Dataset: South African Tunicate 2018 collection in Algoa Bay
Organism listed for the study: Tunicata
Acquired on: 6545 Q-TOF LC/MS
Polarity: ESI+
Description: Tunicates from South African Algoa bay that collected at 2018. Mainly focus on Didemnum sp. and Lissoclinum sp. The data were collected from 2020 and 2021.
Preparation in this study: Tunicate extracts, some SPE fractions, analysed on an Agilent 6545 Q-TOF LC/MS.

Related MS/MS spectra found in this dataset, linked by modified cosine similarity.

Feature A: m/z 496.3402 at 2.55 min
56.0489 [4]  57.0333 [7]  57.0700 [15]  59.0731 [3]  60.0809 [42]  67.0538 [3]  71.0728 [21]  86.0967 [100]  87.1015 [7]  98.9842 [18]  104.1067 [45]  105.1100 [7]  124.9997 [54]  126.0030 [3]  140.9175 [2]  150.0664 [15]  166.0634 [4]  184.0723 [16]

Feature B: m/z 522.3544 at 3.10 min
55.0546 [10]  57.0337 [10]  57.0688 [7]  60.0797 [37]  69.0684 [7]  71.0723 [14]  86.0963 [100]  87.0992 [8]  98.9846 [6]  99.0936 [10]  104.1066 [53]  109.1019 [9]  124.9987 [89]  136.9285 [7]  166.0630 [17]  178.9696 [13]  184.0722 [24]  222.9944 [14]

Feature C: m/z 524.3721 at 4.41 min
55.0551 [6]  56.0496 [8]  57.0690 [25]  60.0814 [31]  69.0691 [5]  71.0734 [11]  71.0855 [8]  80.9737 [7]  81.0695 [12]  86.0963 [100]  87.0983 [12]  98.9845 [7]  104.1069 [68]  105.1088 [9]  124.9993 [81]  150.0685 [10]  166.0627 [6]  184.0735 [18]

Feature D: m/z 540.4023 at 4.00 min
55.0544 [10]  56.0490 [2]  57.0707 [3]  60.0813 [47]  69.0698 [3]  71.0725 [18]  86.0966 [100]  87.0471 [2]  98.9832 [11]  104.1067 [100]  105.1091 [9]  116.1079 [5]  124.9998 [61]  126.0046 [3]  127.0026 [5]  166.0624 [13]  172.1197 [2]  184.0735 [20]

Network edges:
D = A +C3H8 (44.0621)
C = A +C2H4 (28.0318)
B = A +C2H2 (26.0142)

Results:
A: Characteristic ions: 104.1067 choline. Lipid LPC 16:0 (C24H50NO7P, [M+H]+), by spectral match. The spectrum gives chain length, not branching or attachment site. Belongs to lysophosphatidylcholine.
D: The ion is C27H59NO7P+. Likely class: Glycerophospholipids. Estimated probability 0.97.
C: Tentative: LPC 18:0 (C26H54NO7P, [M+H]+). The spectrum gives chain length, not branching or attachment site. Compound class: lysophosphatidylcholine.
B: The ion is C26H53NO7P+. Likely class: Glycerophospholipids.
